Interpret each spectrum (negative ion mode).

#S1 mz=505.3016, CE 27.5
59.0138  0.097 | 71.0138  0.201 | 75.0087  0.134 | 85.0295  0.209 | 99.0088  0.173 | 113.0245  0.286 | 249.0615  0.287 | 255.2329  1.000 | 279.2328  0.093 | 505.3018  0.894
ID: The ion is C25H45O10-. Likely class: Fatty Acyls.
Peak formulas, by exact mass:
59.0138 C2H3O2-
71.0138 C3H3O2-
75.0087 C2H3O3-
85.0295 C4H5O2-
99.0088 C4H3O3-
113.0245 C5H5O3-
249.0615 C9H13O8-
255.2329 C16H31O2-
279.2328 C18H31O2-
505.3018 precursor

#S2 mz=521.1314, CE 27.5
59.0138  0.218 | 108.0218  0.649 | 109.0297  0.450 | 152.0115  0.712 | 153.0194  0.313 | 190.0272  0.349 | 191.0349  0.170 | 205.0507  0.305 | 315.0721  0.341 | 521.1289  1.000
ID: The ion is C24H25O13-. Likely class: Organooxygen compounds.
Peak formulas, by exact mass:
59.0138 C2H3O2-
108.0218 C6H4O2-•
109.0297 C6H5O2-
152.0115 C7H4O4-•
153.0194 C7H5O4-
190.0272 C10H6O4-•
191.0349 C10H7O4-
205.0507 C11H9O4-
315.0721 C13H15O9-
521.1289 precursor

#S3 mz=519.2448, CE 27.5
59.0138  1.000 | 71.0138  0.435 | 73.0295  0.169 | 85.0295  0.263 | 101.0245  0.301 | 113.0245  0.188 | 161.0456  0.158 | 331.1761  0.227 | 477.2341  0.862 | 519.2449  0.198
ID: The ion is C24H39O12-.
Peak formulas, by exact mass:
59.0138 C2H3O2-
71.0138 C3H3O2-
73.0295 C3H5O2-
85.0295 C4H5O2-
101.0245 C4H5O3-
113.0245 C5H5O3-
161.0456 C6H9O5-
331.1761 C16H27O7-
477.2341 C22H37O11-
519.2449 precursor

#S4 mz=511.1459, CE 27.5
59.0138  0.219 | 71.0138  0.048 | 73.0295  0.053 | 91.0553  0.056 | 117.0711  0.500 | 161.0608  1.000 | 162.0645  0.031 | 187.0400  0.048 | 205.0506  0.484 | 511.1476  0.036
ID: Likely formula C23H28O13 ([M-H]-, ion C23H27O13-).
Peak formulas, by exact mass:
59.0138 C2H3O2-
71.0138 C3H3O2-
73.0295 C3H5O2-
91.0553 C7H7-
117.0711 C9H9-
161.0608 C10H9O2-
187.0400 C11H7O3-
205.0506 C11H9O4-
511.1476 precursor

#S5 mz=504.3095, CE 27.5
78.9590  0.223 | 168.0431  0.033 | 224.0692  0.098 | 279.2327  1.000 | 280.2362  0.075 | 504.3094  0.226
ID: Likely formula C25H48NO7P ([M-H]-, ion C25H47NO7P-). Likely class: Glycerophospholipids.
Ranked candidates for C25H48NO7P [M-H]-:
0.13 CCCCCC=CCC=CCCCCCCCC(=O)OCC(O)COP(=O)(O)OCCN(C)C (in silico)
0.13 CCCCCC=CCC=CCCCCCCCC(=O)OC(CO)COP(=O)(O)OCCN(C)C
0.74 other
Peak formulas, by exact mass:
78.9590 O3P-
224.0692 C7H15NO5P-
279.2327 C18H31O2-
504.3094 precursor

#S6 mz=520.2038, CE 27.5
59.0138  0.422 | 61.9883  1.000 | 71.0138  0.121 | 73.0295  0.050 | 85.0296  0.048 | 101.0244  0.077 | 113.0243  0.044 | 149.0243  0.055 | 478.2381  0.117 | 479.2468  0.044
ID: Formula only (level 4): ion C22H34NO13-; adduct uncertain.
Peak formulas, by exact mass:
59.0138 C2H3O2-
71.0138 C3H3O2-
73.0295 C3H5O2-
85.0296 C4H5O2-
101.0244 C4H5O3-
113.0243 C5H5O3-
149.0243 C8H5O3-

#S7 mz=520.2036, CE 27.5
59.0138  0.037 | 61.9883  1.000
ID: The ion is best explained as C22H34NO13-.

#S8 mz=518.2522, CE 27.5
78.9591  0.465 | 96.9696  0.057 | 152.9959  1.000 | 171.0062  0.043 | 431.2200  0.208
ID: [M-H]- of LPS 18:3, C24H42NO9P.
Peak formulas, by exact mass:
78.9591 O3P-
96.9696 H2O4P-
152.9959 C3H6O5P-
171.0062 C3H8O6P-

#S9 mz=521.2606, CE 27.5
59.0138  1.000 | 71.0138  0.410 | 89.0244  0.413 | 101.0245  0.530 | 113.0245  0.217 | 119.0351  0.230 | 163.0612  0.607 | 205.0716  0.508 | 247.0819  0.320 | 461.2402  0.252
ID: The ion is C24H41O12-.
Peak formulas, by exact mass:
59.0138 C2H3O2-
71.0138 C3H3O2-
89.0244 C3H5O3-
101.0245 C4H5O3-
113.0245 C5H5O3-
119.0351 C4H7O4-
163.0612 C6H11O5-
205.0716 C8H13O6-
461.2402 C22H37O10-

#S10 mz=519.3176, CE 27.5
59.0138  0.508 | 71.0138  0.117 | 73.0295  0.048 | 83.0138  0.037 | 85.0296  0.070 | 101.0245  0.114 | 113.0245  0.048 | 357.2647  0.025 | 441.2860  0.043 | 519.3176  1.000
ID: Likely formula C26H48O10 ([M-H]-, ion C26H47O10-).
Peak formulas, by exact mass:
59.0138 C2H3O2-
71.0138 C3H3O2-
73.0295 C3H5O2-
83.0138 C4H3O2-
85.0296 C4H5O2-
101.0245 C4H5O3-
113.0245 C5H5O3-
357.2647 C20H37O5-
441.2860 C24H41O7-
519.3176 precursor

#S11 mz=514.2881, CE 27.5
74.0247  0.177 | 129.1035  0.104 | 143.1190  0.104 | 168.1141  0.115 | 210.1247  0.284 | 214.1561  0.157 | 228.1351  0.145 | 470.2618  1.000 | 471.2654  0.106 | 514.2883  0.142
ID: Likely formula C23H41N5O8 ([M-H]-, ion C23H40N5O8-).
Peak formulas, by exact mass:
74.0247 C2H4NO2-
129.1035 C6H13N2O-
143.1190 C7H15N2O-
168.1141 C8H14N3O-
210.1247 C10H16N3O2-
214.1561 C10H20N3O2-
228.1351 C10H18N3O3-
470.2618 C21H36N5O7-
514.2883 precursor

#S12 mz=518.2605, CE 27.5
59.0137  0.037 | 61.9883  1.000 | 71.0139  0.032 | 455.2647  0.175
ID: The ion is best explained as C23H35F3N5O5-.

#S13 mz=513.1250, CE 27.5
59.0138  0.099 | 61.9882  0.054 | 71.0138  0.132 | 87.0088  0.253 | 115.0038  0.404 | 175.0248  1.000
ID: Tentative composition C22H25O14-.
Peak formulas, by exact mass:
59.0138 C2H3O2-
71.0138 C3H3O2-
87.0088 C3H3O3-
115.0038 C4H3O4-
175.0248 C6H7O6-

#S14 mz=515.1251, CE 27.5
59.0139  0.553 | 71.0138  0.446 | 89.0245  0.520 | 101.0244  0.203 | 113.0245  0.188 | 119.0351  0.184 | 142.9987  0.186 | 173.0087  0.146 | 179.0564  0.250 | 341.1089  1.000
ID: The ion is C18H27O17-.
Peak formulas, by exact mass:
59.0139 C2H3O2-
71.0138 C3H3O2-
89.0245 C3H5O3-
101.0244 C4H5O3-
113.0245 C5H5O3-
119.0351 C4H7O4-
142.9987 C5H3O5-
173.0087 C6H5O6-
179.0564 C6H11O6-
341.1089 C12H21O11-

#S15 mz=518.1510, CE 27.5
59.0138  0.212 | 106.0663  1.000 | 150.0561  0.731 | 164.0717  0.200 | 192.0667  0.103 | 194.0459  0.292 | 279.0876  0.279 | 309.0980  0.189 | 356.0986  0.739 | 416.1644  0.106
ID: Likely formula C21H29NO14 ([M-H]-, ion C21H28NO14-).
Peak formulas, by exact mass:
59.0138 C2H3O2-
106.0663 C7H8N-
150.0561 C8H8NO2-
164.0717 C9H10NO2-
192.0667 C10H10NO3-
194.0459 C9H8NO4-
279.0876 C14H15O6-
309.0980 C15H17O7-
356.0986 C15H18NO9-

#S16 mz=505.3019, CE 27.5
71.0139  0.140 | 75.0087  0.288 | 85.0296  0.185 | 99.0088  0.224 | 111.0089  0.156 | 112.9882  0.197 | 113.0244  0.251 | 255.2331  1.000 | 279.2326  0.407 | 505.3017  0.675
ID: Likely formula C25H46O10 ([M-H]-, ion C25H45O10-).
Ranked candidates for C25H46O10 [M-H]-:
0.09 CCCCCCCCCCCCCCCC(=O)OCC(O)COC1OC(C(=O)O)C(O)C(O)C1O (in silico)
0.05 CCCCCCCCCCCCCCCC(=O)OCC(CO)OC1OC(C(=O)O)C(O)C(O)C1O (in silico)
0.86 other
Peak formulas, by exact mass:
71.0139 C3H3O2-
75.0087 C2H3O3-
85.0296 C4H5O2-
99.0088 C4H3O3-
111.0089 C5H3O3-
112.9882 C4HO4-
113.0244 C5H5O3-
255.2331 C16H31O2-
505.3017 precursor

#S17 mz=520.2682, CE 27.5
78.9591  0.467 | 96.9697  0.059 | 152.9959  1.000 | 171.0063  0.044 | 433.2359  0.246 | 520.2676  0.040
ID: Likely formula C24H44NO9P ([M-H]-, ion C24H43NO9P-). Likely class: Glycerophospholipids.
Peak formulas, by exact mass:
78.9591 O3P-
96.9697 H2O4P-
152.9959 C3H6O5P-
171.0063 C3H8O6P-
433.2359 C21H38O7P-
520.2676 precursor

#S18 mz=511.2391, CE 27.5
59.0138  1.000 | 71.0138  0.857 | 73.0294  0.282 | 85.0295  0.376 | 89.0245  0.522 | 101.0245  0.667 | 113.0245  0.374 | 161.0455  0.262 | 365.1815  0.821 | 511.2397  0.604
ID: Likely formula C22H40O13 ([M-H]-, ion C22H39O13-).
Peak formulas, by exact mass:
59.0138 C2H3O2-
71.0138 C3H3O2-
73.0294 C3H5O2-
85.0295 C4H5O2-
89.0245 C3H5O3-
101.0245 C4H5O3-
113.0245 C5H5O3-
161.0455 C6H9O5-
511.2397 precursor

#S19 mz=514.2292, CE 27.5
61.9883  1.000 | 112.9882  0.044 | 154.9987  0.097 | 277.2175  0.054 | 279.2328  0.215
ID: Level 4: C24H36NO11-.
Peak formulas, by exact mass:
112.9882 C4HO4-
277.2175 C18H29O2-
279.2328 C18H31O2-

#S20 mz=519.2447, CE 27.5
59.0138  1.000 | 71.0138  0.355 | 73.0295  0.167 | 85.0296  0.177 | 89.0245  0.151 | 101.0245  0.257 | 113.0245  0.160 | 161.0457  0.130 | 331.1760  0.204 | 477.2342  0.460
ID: The ion is C24H39O12-.
Peak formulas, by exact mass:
59.0138 C2H3O2-
71.0138 C3H3O2-
73.0295 C3H5O2-
85.0296 C4H5O2-
89.0245 C3H5O3-
101.0245 C4H5O3-
113.0245 C5H5O3-
161.0457 C6H9O5-
477.2342 C22H37O11-

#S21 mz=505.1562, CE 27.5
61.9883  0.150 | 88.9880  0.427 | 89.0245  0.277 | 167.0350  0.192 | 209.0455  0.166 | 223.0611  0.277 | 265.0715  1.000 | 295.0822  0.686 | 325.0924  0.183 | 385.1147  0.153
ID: The ion is C21H29O14-. Likely class: Organooxygen compounds.
Peak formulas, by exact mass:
88.9880 C2HO4-
89.0245 C3H5O3-
167.0350 C8H7O4-
209.0455 C10H9O5-
223.0611 C11H11O5-
265.0715 C13H13O6-
295.0822 C14H15O7-
385.1147 C17H21O10-

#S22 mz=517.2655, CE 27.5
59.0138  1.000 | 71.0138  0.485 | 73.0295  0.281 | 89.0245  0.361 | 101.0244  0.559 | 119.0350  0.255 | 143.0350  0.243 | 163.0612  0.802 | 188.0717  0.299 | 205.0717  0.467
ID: The ion is C25H41O11-.
Peak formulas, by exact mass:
59.0138 C2H3O2-
71.0138 C3H3O2-
73.0295 C3H5O2-
89.0245 C3H5O3-
101.0244 C4H5O3-
119.0350 C4H7O4-
143.0350 C6H7O4-
163.0612 C6H11O5-
205.0717 C8H13O6-

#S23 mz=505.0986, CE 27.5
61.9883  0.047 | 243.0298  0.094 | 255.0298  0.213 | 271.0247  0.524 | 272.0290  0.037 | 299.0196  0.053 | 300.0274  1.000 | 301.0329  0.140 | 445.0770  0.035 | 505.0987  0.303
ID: Level 2: Quercetin-3-O-glucosyl-6''-acetate | C23H22O13 | [M-H]- | CC(=O)OCC1OC(Oc2c(-c3ccc(O)c(O)c3)oc3cc(O)cc(O)c3c2=O)C(O)C(O)C1O Stereochemistry is not determined. Compound class: Phenylpropanoids and polyketides / Flavonoids. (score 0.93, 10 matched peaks).
Peak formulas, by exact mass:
243.0298 C13H7O5-
300.0274 C15H8O7-•
505.0987 precursor

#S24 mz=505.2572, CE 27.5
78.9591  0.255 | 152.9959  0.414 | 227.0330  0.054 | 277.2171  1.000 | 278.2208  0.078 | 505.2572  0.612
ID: Level 3: LPG 18:3 | C24H43O9P | [M-H]-.
Peak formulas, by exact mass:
78.9591 O3P-
152.9959 C3H6O5P-
227.0330 C6H12O7P-
277.2171 C18H29O2-
505.2572 precursor

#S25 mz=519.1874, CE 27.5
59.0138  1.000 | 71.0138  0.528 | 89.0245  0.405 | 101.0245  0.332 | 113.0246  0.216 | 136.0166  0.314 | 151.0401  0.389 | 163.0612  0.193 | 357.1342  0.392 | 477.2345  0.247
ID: The ion is C26H31O11-.
Peak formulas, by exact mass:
59.0138 C2H3O2-
71.0138 C3H3O2-
89.0245 C3H5O3-
101.0245 C4H5O3-
113.0246 C5H5O3-
136.0166 C7H4O3-•
151.0401 C8H7O3-
163.0612 C6H11O5-
357.1342 C20H21O6-

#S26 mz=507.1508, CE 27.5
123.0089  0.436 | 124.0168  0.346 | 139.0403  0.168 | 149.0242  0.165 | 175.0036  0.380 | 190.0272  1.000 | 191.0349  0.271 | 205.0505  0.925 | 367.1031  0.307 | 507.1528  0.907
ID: Likely formula C24H28O12 ([M-H]-, ion C24H27O12-).
Peak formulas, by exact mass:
124.0168 C6H4O3-•
139.0403 C7H7O3-
149.0242 C8H5O3-
190.0272 C10H6O4-•
191.0349 C10H7O4-
205.0505 C11H9O4-
507.1528 precursor

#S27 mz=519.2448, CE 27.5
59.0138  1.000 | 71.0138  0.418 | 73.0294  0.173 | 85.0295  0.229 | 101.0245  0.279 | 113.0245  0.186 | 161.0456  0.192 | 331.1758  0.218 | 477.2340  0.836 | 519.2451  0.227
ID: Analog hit: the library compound | CC1(C)C2CC=C(COC3OC(COC4OCC(O)(CO)C4O)C(O)C(O)C3O)C1C2 | [M+HCOO]- | delta +28.0313 | +C2H4. 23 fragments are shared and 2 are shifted. Formula C23H38O10, [M+HCOO]-. The scaffold is a hypothesis.
Peak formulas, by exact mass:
59.0138 C2H3O2-
71.0138 C3H3O2-
73.0294 C3H5O2-
85.0295 C4H5O2-
101.0245 C4H5O3-
113.0245 C5H5O3-
161.0456 C6H9O5-
519.2451 precursor

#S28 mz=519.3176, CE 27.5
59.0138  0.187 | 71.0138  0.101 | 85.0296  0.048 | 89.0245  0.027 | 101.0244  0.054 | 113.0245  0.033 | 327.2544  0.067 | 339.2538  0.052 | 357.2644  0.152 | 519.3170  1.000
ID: Likely formula C26H48O10 ([M-H]-, ion C26H47O10-).
Peak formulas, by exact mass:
59.0138 C2H3O2-
71.0138 C3H3O2-
85.0296 C4H5O2-
89.0245 C3H5O3-
101.0244 C4H5O3-
113.0245 C5H5O3-
327.2544 C19H35O4-
357.2644 C20H37O5-
519.3170 precursor

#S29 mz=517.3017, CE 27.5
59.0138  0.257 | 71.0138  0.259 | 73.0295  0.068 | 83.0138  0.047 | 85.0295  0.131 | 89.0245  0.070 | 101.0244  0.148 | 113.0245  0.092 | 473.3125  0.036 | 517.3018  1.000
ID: Likely formula C26H46O10 ([M-H]-, ion C26H45O10-).
Peak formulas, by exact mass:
59.0138 C2H3O2-
71.0138 C3H3O2-
73.0295 C3H5O2-
83.0138 C4H3O2-
85.0295 C4H5O2-
89.0245 C3H5O3-
101.0244 C4H5O3-
113.0245 C5H5O3-
473.3125 C25H45O8-
517.3018 precursor

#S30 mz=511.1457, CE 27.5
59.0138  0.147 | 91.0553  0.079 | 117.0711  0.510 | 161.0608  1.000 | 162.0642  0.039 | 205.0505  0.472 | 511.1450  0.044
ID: Likely formula C23H28O13 ([M-H]-, ion C23H27O13-).
Peak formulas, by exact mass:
59.0138 C2H3O2-
91.0553 C7H7-
117.0711 C9H9-
161.0608 C10H9O2-
205.0505 C11H9O4-
511.1450 precursor

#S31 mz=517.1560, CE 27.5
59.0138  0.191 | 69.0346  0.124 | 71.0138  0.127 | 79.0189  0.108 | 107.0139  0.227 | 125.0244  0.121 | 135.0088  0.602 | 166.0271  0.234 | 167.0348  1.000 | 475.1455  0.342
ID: Likely formula C22H30O14 ([M-H]-, ion C22H29O14-).
Peak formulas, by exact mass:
59.0138 C2H3O2-
69.0346 C4H5O-
71.0138 C3H3O2-
79.0189 C5H3O-
125.0244 C6H5O3-
166.0271 C8H6O4-•
167.0348 C8H7O4-
475.1455 C20H27O13-

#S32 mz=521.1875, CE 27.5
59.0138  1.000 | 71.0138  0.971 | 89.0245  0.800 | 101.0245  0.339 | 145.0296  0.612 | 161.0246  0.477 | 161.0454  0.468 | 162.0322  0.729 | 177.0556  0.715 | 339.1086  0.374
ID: The ion is C22H33O14-.
Peak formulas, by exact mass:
59.0138 C2H3O2-
71.0138 C3H3O2-
89.0245 C3H5O3-
101.0245 C4H5O3-
145.0296 C9H5O2-
161.0246 C9H5O3-
161.0454 C6H9O5-
162.0322 C9H6O3-•
177.0556 C10H9O3-
339.1086 C16H19O8-

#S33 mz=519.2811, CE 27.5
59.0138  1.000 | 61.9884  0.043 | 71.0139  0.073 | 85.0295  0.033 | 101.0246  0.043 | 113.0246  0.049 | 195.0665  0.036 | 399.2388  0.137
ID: Tentative composition C25H43O11-.
Peak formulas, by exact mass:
59.0138 C2H3O2-
71.0139 C3H3O2-
101.0246 C4H5O3-
113.0246 C5H5O3-
399.2388 C21H35O7-

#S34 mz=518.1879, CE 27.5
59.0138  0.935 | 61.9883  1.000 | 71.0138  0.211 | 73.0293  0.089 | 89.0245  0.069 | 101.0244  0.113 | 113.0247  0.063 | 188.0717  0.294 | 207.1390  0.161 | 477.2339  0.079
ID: Tentative composition C22H32NO13-.
Peak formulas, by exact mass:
59.0138 C2H3O2-
71.0138 C3H3O2-
73.0293 C3H5O2-
89.0245 C3H5O3-
101.0244 C4H5O3-
113.0247 C5H5O3-
188.0717 C11H10NO2-
207.1390 C13H19O2-

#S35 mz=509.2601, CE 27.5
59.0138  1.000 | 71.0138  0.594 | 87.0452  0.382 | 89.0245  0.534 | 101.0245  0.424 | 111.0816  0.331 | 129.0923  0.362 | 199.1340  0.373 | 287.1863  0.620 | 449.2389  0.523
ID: The ion is C23H41O12-.
Peak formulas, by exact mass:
59.0138 C2H3O2-
71.0138 C3H3O2-
87.0452 C4H7O2-
89.0245 C3H5O3-
101.0245 C4H5O3-
111.0816 C7H11O-
129.0923 C7H13O2-
199.1340 C11H19O3-
287.1863 C15H27O5-

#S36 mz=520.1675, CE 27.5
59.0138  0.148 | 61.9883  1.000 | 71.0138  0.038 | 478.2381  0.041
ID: Precursor ion composition C21H30NO14-; no structure assigned.
Peak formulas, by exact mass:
59.0138 C2H3O2-

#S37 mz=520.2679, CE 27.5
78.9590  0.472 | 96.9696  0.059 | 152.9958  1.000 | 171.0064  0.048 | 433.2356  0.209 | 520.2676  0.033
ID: Likely formula C24H44NO9P ([M-H]-, ion C24H43NO9P-). Likely class: Glycerophospholipids.
Peak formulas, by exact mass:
78.9590 O3P-
96.9696 H2O4P-
152.9958 C3H6O5P-
171.0064 C3H8O6P-
520.2676 precursor

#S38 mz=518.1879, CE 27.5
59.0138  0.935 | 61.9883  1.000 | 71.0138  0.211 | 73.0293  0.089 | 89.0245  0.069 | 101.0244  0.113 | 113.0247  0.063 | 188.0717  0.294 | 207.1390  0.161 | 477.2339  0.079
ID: Tentative composition C22H32NO13-.
Peak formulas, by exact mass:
59.0138 C2H3O2-
71.0138 C3H3O2-
73.0293 C3H5O2-
89.0245 C3H5O3-
101.0244 C4H5O3-
113.0247 C5H5O3-
188.0717 C11H10NO2-
207.1390 C13H19O2-

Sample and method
Organism listed for the study: Arundina graminifolia
Mass spectrometer: Q Exactive
Dataset: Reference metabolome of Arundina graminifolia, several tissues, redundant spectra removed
